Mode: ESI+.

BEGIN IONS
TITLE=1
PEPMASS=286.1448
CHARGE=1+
91.054 10 C7H7+
93.070 5 C7H9+
103.055 14 C8H7+
114.104 15
120.080 12
121.066 100 C8H9O+
122.070 10
122.098 10
137.062 12
148.076 14 C9H10NO+
164.070 6
166.087 75 C9H12NO2+
167.091 11
286.145 39 precursor
END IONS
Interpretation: C17H20NO3+; most likely C17H19NO3 as [M+H]+. No structure assigned. (p = 0.91). Observed at 3.7 min.

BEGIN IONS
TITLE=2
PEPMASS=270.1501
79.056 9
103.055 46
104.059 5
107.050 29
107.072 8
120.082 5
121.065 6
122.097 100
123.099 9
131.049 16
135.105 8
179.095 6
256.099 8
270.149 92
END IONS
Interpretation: No confident match or formula. Observed at 4.0 min.

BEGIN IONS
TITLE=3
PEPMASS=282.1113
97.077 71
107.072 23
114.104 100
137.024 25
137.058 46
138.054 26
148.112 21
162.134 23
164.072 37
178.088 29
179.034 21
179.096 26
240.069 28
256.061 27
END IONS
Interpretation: Unassigned. Observed at 4.0 min.

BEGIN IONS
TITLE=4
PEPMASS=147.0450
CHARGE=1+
65.041 12
91.055 100 C7H7+
92.061 5
101.039 3
119.049 52 C8H7O+
120.055 6
121.039 7
129.045 9
147.043 10
END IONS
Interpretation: Ion formula C9H7O2+; adduct and structure open. (p = 1.00). Observed at 4.3 min.

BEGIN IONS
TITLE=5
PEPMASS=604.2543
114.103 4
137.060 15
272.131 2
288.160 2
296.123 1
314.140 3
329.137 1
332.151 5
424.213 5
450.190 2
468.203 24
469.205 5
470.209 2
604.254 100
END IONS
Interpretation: No confident match or formula. Observed at 4.7 min.

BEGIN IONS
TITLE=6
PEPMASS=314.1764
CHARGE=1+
121.093 4
148.077 5 C9H10NO+
150.057 3
151.063 27 C8H9NO2+•
164.070 6
165.079 4
166.088 70 C9H12NO2+
167.089 5
179.093 4
194.118 9 C11H16NO2+
268.135 7 C17H18NO2+
286.144 100 C17H20NO3+
287.149 16
314.176 55 precursor
END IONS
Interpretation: Ion formula C19H24NO3+; adduct and structure open. (p = 0.93). Observed at 5.3 min.

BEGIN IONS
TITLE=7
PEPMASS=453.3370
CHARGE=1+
107.087 27 C8H11+
119.086 26 C9H11+
121.102 27 C9H13+
133.102 32 C10H13+
145.102 27 C11H13+
159.118 40 C12H15+
175.150 25 C13H19+
187.148 43 C14H19+
189.165 58 C14H21+
201.165 100 C15H21+
213.164 32 C16H21+
215.180 32 C16H23+
219.176 50 C15H23O+
407.330 54
END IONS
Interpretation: Ion formula C30H45O3+; adduct and structure open. Class: Prenol lipids. (p = 1.00). Observed at 6.1 min.

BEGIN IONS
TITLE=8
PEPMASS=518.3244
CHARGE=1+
86.098 4
104.108 19 C5H14NO+
125.000 6 C2H6O4P+
184.074 100 C5H15NO4P+
185.077 6
258.109 3
335.259 2
500.313 5
518.324 20 precursor
END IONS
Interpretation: Level 3: LPC 18:3 | C26H48NO7P | [M+H]+. Observed at 6.5 min.

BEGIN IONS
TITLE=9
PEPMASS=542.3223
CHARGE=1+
86.097 3
104.108 26 C5H14NO+
146.982 17 C2H5NaO4P+
184.074 2
337.275 11
338.279 4
439.222 2
473.196 3
483.249 100 C23H41NaO7P+
484.252 28
485.252 5
502.330 4
509.777 2
542.322 21
END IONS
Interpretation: C26H50NNaO7P+; most likely C26H50NO7P as [M+Na]+. No structure assigned. Class: Glycerophospholipids. (p = 0.99). Observed at 6.8 min.

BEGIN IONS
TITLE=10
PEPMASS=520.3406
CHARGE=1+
86.098 4
104.108 22 C5H14NO+
125.001 7 C2H6O4P+
184.074 100 C5H15NO4P+
185.077 6
258.111 3
337.275 3
502.331 4 C26H49NO6P+
520.340 20 precursor
END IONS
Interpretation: lysophosphatidylcholine; LPC 18:2; C26H50NO7P; [M+H]+. Observed at 6.8 min.

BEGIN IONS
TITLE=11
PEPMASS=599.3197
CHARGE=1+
98.985 3
109.102 3
121.102 6 C9H13+
135.117 8 C10H15+
155.011 12 C3H8O5P+
259.207 6 C18H27O+
265.254 5 C18H33O+
277.217 20 C18H29O2+
295.227 7 C18H31O3+
335.074 3
339.290 100 C21H39O3+
340.294 26
529.426 4
547.436 3
END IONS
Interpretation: C27H52O12P+; most likely C27H51O12P as [M+H]+. No structure assigned. Class: Glycerophospholipids. (p = 0.95). Observed at 6.9 min.

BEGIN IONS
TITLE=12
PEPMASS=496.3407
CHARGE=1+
86.098 4
104.108 20 C5H14NO+
125.001 6 C2H6O4P+
184.074 100 C5H15NO4P+
185.077 6
258.111 3
313.275 5 C19H37O3+
478.331 4
496.341 19 precursor
END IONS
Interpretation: lysophosphatidylcholine; LPC 16:0; C24H50NO7P; [M+H]+. Observed at 7.0 min.

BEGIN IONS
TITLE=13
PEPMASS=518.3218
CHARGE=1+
86.098 3
104.108 33 C5H14NO+
146.982 16 C2H5NaO4P+
184.075 4
313.275 22 C19H37O3+
314.278 5
459.249 100 C21H41NaO7P+
460.252 24
461.260 3
478.331 5
515.813 2
518.320 14 precursor
END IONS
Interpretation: C24H50NO7P, [M+Na]+: LPC 16:0 or an isomer (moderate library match). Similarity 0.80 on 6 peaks. Observed at 7.0 min.

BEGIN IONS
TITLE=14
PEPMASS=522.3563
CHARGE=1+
86.098 4
104.108 21 C5H14NO+
125.001 6 C2H6O4P+
184.074 100 C5H15NO4P+
185.078 7
258.111 3
339.291 5 C21H39O3+
504.346 5 C26H51NO6P+
522.356 26 precursor
END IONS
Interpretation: lysophosphatidylcholine; LPC 18:1; C26H52NO7P; [M+H]+. Double-bond position and branching are not determined. Observed at 7.2 min.

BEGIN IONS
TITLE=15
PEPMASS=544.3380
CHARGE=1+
86.098 3 C5H12N+
104.108 29 C5H14NO+
146.982 16 C2H5NaO4P+
184.074 2
339.290 15
340.294 4
441.238 2 C21H39NaO6P+
485.264 100 C23H43NaO7P+
486.268 25
487.270 4
504.345 4
541.331 3
544.338 18
END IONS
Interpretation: C26H52NO7P, [M+Na]+: LPC 18:1 or an isomer (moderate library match). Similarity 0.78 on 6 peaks. Observed at 7.2 min.

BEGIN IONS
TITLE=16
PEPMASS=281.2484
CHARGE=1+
81.071 45 C6H9+
83.087 40 C6H11+
95.086 100 C7H11+
97.102 43 C7H13+
105.071 55 C8H9+
107.087 53 C8H11+
109.102 67 C8H13+
119.086 55 C9H11+
121.102 50 C9H13+
123.118 41 C9H15+
133.102 86 C10H13+
135.118 34 C10H15+
147.119 66 C11H15+
149.133 35 C11H17+
END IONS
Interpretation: Ion formula C18H33O2+; adduct and structure open. Class: Fatty Acyls. (p = 1.00). Observed at 7.3 min.

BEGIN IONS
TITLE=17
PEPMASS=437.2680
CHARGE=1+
83.081 4
95.089 10
98.986 30
107.085 6 C8H11+
121.102 8 C9H13+
155.011 35 C3H8O5P+
173.024 8
247.246 4
248.246 5
265.255 11 C18H33O+
339.290 100 C21H39O3+
340.294 32
END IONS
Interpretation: C21H42O7P+; most likely C21H41O7P as [M+H]+. No structure assigned. Class: Glycerophospholipids. (p = 0.98). Observed at 7.6 min.

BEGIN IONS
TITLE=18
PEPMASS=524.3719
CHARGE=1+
86.098 4 C5H12N+
104.108 21 C5H14NO+
125.000 4 C2H6O4P+
184.074 100 C5H15NO4P+
185.077 5
258.110 4
341.305 5
506.361 5 C26H53NO6P+
524.372 23 precursor
END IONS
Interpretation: Fragments are those of a lysophosphatidylcholine. Mass fits LPC 18:0, C26H54NO7P, as [M+H]+. Observed at 7.7 min.

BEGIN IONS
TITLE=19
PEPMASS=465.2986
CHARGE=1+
69.072 3
81.071 3
83.088 3
98.984 21 H4O4P+
109.101 4
127.017 21
135.118 6 C10H15+
155.011 59 C3H8O5P+
183.042 46 C5H12O5P+
201.055 8
247.241 3
339.292 100 C21H39O3+
340.296 34
341.296 6
END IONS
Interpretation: C23H46O7P+; most likely C23H45O7P as [M+H]+. No structure assigned. Class: Glycerophospholipids. (p = 0.97). Observed at 8.1 min.
Candidates for C23H45O7P [M+H]+, with the chance of each: CCCCCCCCC=CCCCCCCCC(=O)OCC(O)COP(=O)(O)OCC: 48% | CCCCCCCCC=CCCCCCCCC(=O)OCC(O)COP(=O)(OC)OC: 19% | none of these: 33%

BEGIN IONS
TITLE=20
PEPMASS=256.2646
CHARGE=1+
69.071 4 C5H9+
70.066 9 C4H8N+
83.086 11 C6H11+
84.082 12 C5H10N+
95.086 4 C7H11+
97.101 3 C7H13+
98.096 5 C6H12N+
109.101 3 C8H13+
112.113 4 C7H14N+
224.233 3
238.255 16 C16H32N+
256.264 100 precursor
END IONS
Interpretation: Ion formula C16H34NO+; adduct and structure open. (p = 1.00). Observed at 9.3 min.

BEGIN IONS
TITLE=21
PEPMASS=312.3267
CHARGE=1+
70.066 1 C4H8N+
88.077 11 C4H10NO+
89.082 1
312.327 100 precursor
END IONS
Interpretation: Ion formula C20H42NO+; adduct and structure open. (p = 0.99). Observed at 9.4 min.
Candidates for C20H41NO [M+H]+, with the chance of each: 4-hexadecylmorpholine, CCCCCCCCCCCCCCCCN1CCOCC1: 14% | none of these: 86%

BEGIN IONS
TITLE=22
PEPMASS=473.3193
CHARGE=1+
249.068 18 C13H14O3P+
250.071 2
305.131 54 C17H22O3P+
306.134 8
361.194 100 C21H30O3P+
362.196 25
363.202 4
417.254 18
418.259 7
473.319 4 precursor
END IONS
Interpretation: C29H46O3P+; most likely C29H45O3P as [M+H]+. No structure assigned. (p = 0.94). Observed at 9.8 min.
Candidates for C29H45O3P [M+H]+, with the chance of each: CC(C)(C)c1ccc(OP(C)(=O)Oc2ccc(C(C)(C)C)cc2C(C)(C)C)c(C(C)(C)C)c1: 25% | bis(2,4-ditert-butylphenyl) methyl phosphite, COP(Oc1ccc(C(C)(C)C)cc1C(C)(C)C)Oc1ccc(C(C)(C)C)cc1C(C)(C)C: 14% | Cc1cc(C(C)(C)C)c(OP(O)Oc2ccc(C(C)(C)C)cc2C(C)(C)C)c(C(C)(C)C)c1: 11% | none of these: 50%

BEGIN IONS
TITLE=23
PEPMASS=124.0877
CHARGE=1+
83.061 41 C4H7N2+
107.060 9 C6H7N2+
110.085 5
124.087 100 precursor
END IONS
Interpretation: Ion formula C6H10N3+; adduct and structure open. (p = 0.92). Observed at 13.1 min.

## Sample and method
Source given for the study: food metagenome
Instrument: maXis
Study design: A broad survey of food and beverage samples (plant, animal, fungal, complex foods and drinks) profiled by untargeted LC-MS/MS after a standard ethanol extraction. The design is a reference catalogue of many food types rather than a controlled intervention.
Food category: food_source_plant
Method: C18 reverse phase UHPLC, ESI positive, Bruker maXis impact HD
Extract: ethanol-water (19:1)
Material: Olives_NFS
Setting: solid material, frozen
Project: GFOP - Food - Beverage - Data set 1
